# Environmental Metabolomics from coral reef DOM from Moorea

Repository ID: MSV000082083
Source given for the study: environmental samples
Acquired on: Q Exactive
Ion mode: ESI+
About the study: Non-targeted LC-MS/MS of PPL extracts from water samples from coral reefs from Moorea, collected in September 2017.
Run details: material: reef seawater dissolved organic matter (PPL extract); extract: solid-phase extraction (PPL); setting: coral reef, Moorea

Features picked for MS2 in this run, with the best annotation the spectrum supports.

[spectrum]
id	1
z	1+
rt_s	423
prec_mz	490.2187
[413.171:999] (C22H25N2O6+)
[441.166:856] (C23H25N2O7+)
[473.192:529] (C24H29N2O8+)
[339.134:487] (C19H19N2O4+)
[381.146:420] (C21H21N2O5+)
[338.139:250] (C20H20NO4+)
[359.160:239] (C19H23N2O5+)
[296.128:143] (C18H18NO3+)
[327.134:96] (C18H19N2O4+)
[409.141:75] (C22H21N2O6+)
Call: The ion is C24H32N3O8+. (p = 1.00)

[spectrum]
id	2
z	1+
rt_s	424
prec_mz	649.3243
[649.325:999] (C35H45N4O8+ precursor)
[245.129:583] (C14H17N2O2+)
[315.170:416] (C18H23N2O3+)
[318.158:336] (C17H22N2O4+•)
[528.271:335] (C28H38N3O7+)
[313.155:332] (C18H21N2O3+)
[317.150:234] (C17H21N2O4+)
[301.155:211] (C17H21N2O3+)
[285.124:178] (C16H17N2O3+)
[257.129:177] (C15H17N2O2+)
Call: Likely formula C35H44N4O8 ([M+H]+, ion C35H45N4O8+). (p = 0.96)

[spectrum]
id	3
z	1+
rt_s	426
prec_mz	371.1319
[371.132:999] (C15H24NaO9+ precursor)
[271.079:339] (C10H16NaO7+)
[325.126:228] (C14H22NaO7+)
[101.060:209] (C5H9O2+)
[225.074:111] (C9H14NaO5+)
[297.058:99] (C11H14NaO8+)
[141.052:67] (C5H10NaO3+)
[207.063:31] (C9H12NaO4+)
[253.068:31] (C10H14NaO6+)
[285.171:28]
Call: Likely formula C15H24O9 ([M+Na]+, ion C15H24NaO9+). (p = 0.98)

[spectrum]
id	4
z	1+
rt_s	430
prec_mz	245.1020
[129.018:999] (C5H5O4+)
[143.034:318] (C6H7O4+)
[185.081:137] (C9H13O4+)
[101.023:134] (C4H5O3+)
[119.034:112] (C4H7O4+)
[139.003:55]
[111.008:46] (C5H3O3+)
[157.013:23]
[153.091:22]
Call: The ion is C11H17O6+. (p = 1.00)

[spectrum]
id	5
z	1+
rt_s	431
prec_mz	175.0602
[143.034:999] (C6H7O4+)
[119.034:968] (C4H7O4+)
[101.023:772] (C4H5O3+)
[129.018:96] (C5H5O4+)
[88.022:58]
[87.008:45] (C3H3O3+)
[130.032:43]
[147.081:26]
[87.044:26]
Call: The ion is C7H11O5+. (p = 1.00)

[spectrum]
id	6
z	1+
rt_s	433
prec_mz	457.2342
[164.071:999] (C9H10NO2+)
[262.144:323] (C15H20NO3+)
[425.210:246]
[383.197:143] (C22H27N2O4+)
[210.149:97] (C12H20NO2+)
[198.150:87] (C11H20NO2+)
[211.152:79]
[107.049:77] (C7H7O+)
[230.118:76] (C14H16NO2+)
[170.154:66] (C10H20NO+)
Call: The ion is C25H33N2O6+. (p = 0.93)

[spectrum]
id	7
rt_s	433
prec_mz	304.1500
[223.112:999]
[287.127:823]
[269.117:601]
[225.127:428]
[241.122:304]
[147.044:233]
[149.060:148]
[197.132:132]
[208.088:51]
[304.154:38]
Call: Not annotated.

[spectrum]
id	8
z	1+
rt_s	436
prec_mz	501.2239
[391.166:999] (C23H23N2O4+)
[483.213:956] (C26H31N2O7+)
[458.218:871] (C25H32NO7+)
[348.160:745] (C22H22NO3+)
[423.192:719] (C24H27N2O5+)
[451.187:568] (C25H27N2O6+)
[161.071:545] (C9H9N2O+)
[336.147:369] (C20H20N2O3+•)
[419.161:362] (C24H23N2O5+)
[189.091:343] (C12H13O2+)
Call: The ion is C26H33N2O8+. (p = 0.99)

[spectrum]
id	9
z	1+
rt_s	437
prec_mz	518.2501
[458.218:999] (C25H32NO7+)
[483.213:998] (C26H31N2O7+)
[501.224:872] (C26H33N2O8+)
[391.166:705] (C23H23N2O4+)
[423.193:577] (C24H27N2O5+)
[451.188:535] (C25H27N2O6+)
[348.160:527]
[469.199:441] (C25H29N2O7+)
[161.071:314] (C9H9N2O+)
[419.162:274] (C24H23N2O5+)
Call: Likely formula C26H32N2O8 ([M+NH4]+, ion C26H36N3O8+). (p = 0.99)

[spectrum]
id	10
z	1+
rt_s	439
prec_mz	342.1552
[107.049:999] (C7H7O+)
[155.034:741] (C7H7O4+)
[127.039:706] (C6H7O3+)
[187.060:637] (C8H11O5+)
[189.055:148]
[169.050:144] (C8H9O4+)
[219.086:122] (C9H15O6+)
[221.081:120] (C12H13O4+)
[99.044:100] (C5H7O2+)
[159.065:82] (C7H11O4+)
Call: Likely formula C16H20O7 ([M+NH4]+, ion C16H24NO7+). (p = 0.99)

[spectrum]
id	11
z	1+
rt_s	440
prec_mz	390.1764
[137.060:999] (C8H9O2+)
[165.055:388] (C9H9O3+)
[197.081:224] (C10H13O4+)
[145.050:84] (C6H9O4+)
[91.054:70] (C7H7+)
[109.065:68] (C7H9O+)
[107.049:48] (C7H7O+)
[95.049:42] (C6H7O+)
[133.028:41] (C8H5O2+)
[105.034:33]
Call: Likely formula C17H24O9 ([M+NH4]+, ion C17H28NO9+). (p = 0.92)

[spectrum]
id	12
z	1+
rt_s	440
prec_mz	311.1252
[311.124:999] (C17H20NaO4+ precursor)
[107.049:340] (C7H7O+)
[279.164:106]
[111.063:103]
[219.101:77] (C13H15O3+)
[173.096:66] (C12H13O+)
[247.096:63] (C14H15O4+)
[233.118:58] (C14H17O3+)
[201.091:56] (C13H13O2+)
[159.081:54] (C11H11O+)
Call: The ion is C17H20NaO4+. This ion alone may not settle the call. (p = 0.96)

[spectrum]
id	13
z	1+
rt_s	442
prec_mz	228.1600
[125.096:999] (C8H13O+)
[210.149:567] (C12H20NO2+)
[86.060:205] (C4H8NO+)
[97.101:85] (C7H13+)
[168.139:45] (C10H18NO+)
[154.123:30]
[228.158:28] (C12H22NO3+ precursor)
[81.070:26]
[79.054:23]
[104.071:22]
Call: Likely formula C12H21NO3 ([M+H]+, ion C12H22NO3+). (p = 0.94)

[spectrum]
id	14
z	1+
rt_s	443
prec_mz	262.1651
[213.112:999] (C11H17O4+)
[195.102:824] (C11H15O3+)
[135.081:240] (C9H11O+)
[169.086:175] (C9H13O3+)
[153.091:157] (C9H13O2+)
[231.123:146] (C11H19O5+)
[101.060:109] (C5H9O2+)
[177.091:87] (C11H13O2+)
[107.086:79] (C8H11+)
[117.070:67] (C9H9+)
Call: Likely formula C12H20O5 ([M+NH4]+, ion C12H24NO5+). (p = 0.99)

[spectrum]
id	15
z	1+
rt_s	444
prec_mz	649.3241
[245.129:999] (C14H17N2O2+)
[649.325:712] (C35H45N4O8+ precursor)
[528.271:521] (C28H38N3O7+)
[479.218:447] (C27H31N2O6+)
[313.155:382] (C18H21N2O3+)
[617.299:360] (C34H41N4O7+)
[318.158:275] (C17H22N2O4+•)
[299.139:223] (C17H19N2O3+)
[301.154:223] (C17H21N2O3+)
[192.102:195] (C11H14NO2+)
Call: Likely formula C35H44N4O8 ([M+H]+, ion C35H45N4O8+). Likely class: Tetrapyrroles and derivatives. (p = 0.96)

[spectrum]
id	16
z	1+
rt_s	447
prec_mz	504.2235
[454.186:999] (C25H28NO7+)
[472.198:633] (C25H30NO8+)
[422.160:385] (C24H24NO6+)
[440.171:264] (C24H26NO7+)
[231.102:253] (C14H15O3+)
[486.213:202] (C26H32NO8+)
[394.165:182] (C23H24NO5+)
[189.091:178] (C12H13O2+)
[367.142:127] (C21H21NO5+•)
[314.161:108] (C15H24NO6+)
Call: Likely formula C26H33NO9 ([M+H]+, ion C26H34NO9+). (p = 0.96)

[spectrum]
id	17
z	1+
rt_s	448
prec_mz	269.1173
[147.044:999] (C9H7O2+)
[223.112:945] (C16H15O+)
[208.088:316] (C15H12O+•)
[149.060:213] (C9H9O2+)
[173.060:146] (C11H9O2+)
[241.122:115] (C16H17O2+)
[269.116:107] (C17H17O3+ precursor)
[177.091:66] (C11H13O2+)
[195.117:64] (C15H15+)
[149.096:48] (C10H13O+)
Call: The ion is C17H17O3+. (p = 1.00)

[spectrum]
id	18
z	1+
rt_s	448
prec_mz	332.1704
[156.066:999] (C7H10NO3+)
[290.160:300] (C13H24NO6+)
[188.092:298] (C8H14NO4+)
[107.049:294] (C7H7O+)
[184.061:118] (C8H10NO4+)
[198.076:98] (C9H12NO4+)
[216.087:92] (C9H14NO5+)
[166.050:77] (C8H8NO3+)
[230.139:68] (C11H20NO4+)
[114.055:51] (C5H8NO2+)
Call: The ion is C15H26NO7+. Likely class: Carboxylic acids and derivatives. (p = 0.99)

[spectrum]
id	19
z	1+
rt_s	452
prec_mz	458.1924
[295.129:999] (C14H19N2O5+)
[249.124:201] (C13H17N2O3+)
[458.192:148] (C23H28N3O7+ precursor)
[164.071:52] (C9H10NO2+)
[277.119:45] (C14H17N2O4+)
[235.108:42] (C12H15N2O3+)
Call: The ion is C23H28N3O7+. (p = 0.93)

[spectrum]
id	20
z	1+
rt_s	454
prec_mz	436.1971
[281.102:999] (C14H17O6+)
[239.092:663] (C12H15O5+)
[107.049:374] (C7H7O+)
[221.081:289] (C12H13O4+)
[151.076:252] (C9H11O2+)
[237.076:242] (C12H13O5+)
[119.049:206] (C8H7O+)
[177.055:72] (C10H9O3+)
[91.054:70] (C7H7+)
[207.065:45] (C11H11O4+)
Call: Likely formula C22H26O8 ([M+NH4]+, ion C22H30NO8+). (p = 0.94)

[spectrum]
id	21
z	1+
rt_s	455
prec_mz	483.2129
[451.187:999] (C25H27N2O6+)
[390.171:406] (C24H24NO4+)
[203.070:279] (C12H11O3+)
[433.177:250] (C25H25N2O5+)
[419.161:231] (C24H23N2O5+)
[189.066:182] (C10H9N2O2+)
[358.144:178] (C23H20NO3+)
[483.213:176] (C26H31N2O7+ precursor)
[231.102:164] (C14H15O3+)
[359.139:139]
Call: The ion is C26H31N2O7+. (p = 0.98)

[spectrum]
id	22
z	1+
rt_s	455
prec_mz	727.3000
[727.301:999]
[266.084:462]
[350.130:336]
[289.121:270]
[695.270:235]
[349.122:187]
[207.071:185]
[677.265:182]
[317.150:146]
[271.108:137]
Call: Unassigned.

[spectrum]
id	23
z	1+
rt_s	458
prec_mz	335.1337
[129.018:999] (C5H5O4+)
[185.081:512] (C9H13O4+)
[143.034:395] (C6H7O4+)
[101.023:81] (C4H5O3+)
[111.008:72] (C5H3O3+)
[119.034:52] (C4H7O4+)
[246.147:39]
[139.003:34]
[171.029:23]
[217.107:21]
Call: The ion is C14H23O9+. Likely class: Carboxylic acids and derivatives. (p = 0.97)

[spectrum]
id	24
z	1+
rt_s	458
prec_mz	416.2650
[104.071:999] (C4H10NO2+)
[416.265:402] (C21H38NO7+ precursor)
[398.254:107] (C21H36NO6+)
[384.154:102]
[380.244:79] (C21H34NO5+)
[164.070:69] (C9H10NO2+)
[352.130:67]
[122.081:66] (C4H12NO3+)
[107.049:47] (C7H7O+)
[349.165:33]
Call: Ion formula probably C21H38NO7+. (p = 0.63)

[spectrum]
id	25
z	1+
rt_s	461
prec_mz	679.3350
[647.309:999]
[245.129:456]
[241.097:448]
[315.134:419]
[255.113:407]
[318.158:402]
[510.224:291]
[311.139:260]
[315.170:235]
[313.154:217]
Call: No confident match or formula.

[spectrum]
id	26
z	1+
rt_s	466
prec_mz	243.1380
[93.070:999] (C7H9+)
[105.070:640] (C8H9+)
[243.138:551] (C16H19O2+ precursor)
[225.128:512] (C16H17O+)
[197.133:481] (C15H17+)
[151.076:425] (C9H11O2+)
[107.086:423] (C8H11+)
[123.081:310] (C8H11O+)
[91.054:310] (C7H7+)
[155.086:302] (C12H11+)
Call: The ion is C16H19O2+. (p = 1.00)

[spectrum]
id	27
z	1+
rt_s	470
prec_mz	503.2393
[471.214:999] (C25H31N2O7+)
[503.240:616] (C26H35N2O8+ precursor)
[453.203:360] (C25H29N2O6+)
[191.082:352] (C10H11N2O2+)
[231.102:260] (C14H15O3+)
[439.188:221] (C24H27N2O6+)
[485.230:217] (C26H33N2O7+)
[421.176:191] (C24H25N2O5+)
[189.091:185] (C12H13O2+)
[392.186:139] (C24H26NO4+)
Call: Ion formula probably C26H35N2O8+. (p = 0.56)

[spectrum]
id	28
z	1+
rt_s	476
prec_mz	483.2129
[451.187:999] (C25H27N2O6+)
[390.170:474] (C24H24NO4+)
[203.070:361] (C12H11O3+)
[419.161:255] (C24H23N2O5+)
[358.144:228] (C23H20NO3+)
[189.066:190] (C10H9N2O2+)
[433.176:183] (C25H25N2O5+)
[483.214:160] (C26H31N2O7+ precursor)
[359.139:133]
[231.102:133] (C14H15O3+)
Call: Likely formula C26H30N2O7 ([M+H]+, ion C26H31N2O7+). (p = 0.94)

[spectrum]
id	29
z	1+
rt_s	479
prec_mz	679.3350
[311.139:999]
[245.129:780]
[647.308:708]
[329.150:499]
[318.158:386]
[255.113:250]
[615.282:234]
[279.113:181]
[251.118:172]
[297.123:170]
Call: No annotation.

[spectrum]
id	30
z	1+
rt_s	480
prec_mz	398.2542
[398.254:999] (C21H36NO6+ precursor)
[104.071:427] (C4H10NO2+)
[380.244:284] (C21H34NO5+)
[86.060:229] (C4H8NO+)
[335.185:106] (C19H27O5+)
[277.180:93] (C17H25O3+)
[303.160:84] (C18H23O4+)
[352.248:76] (C20H34NO4+)
[331.155:70]
[107.049:67] (C7H7O+)
Call: The ion is C21H36NO6+. (p = 0.99)
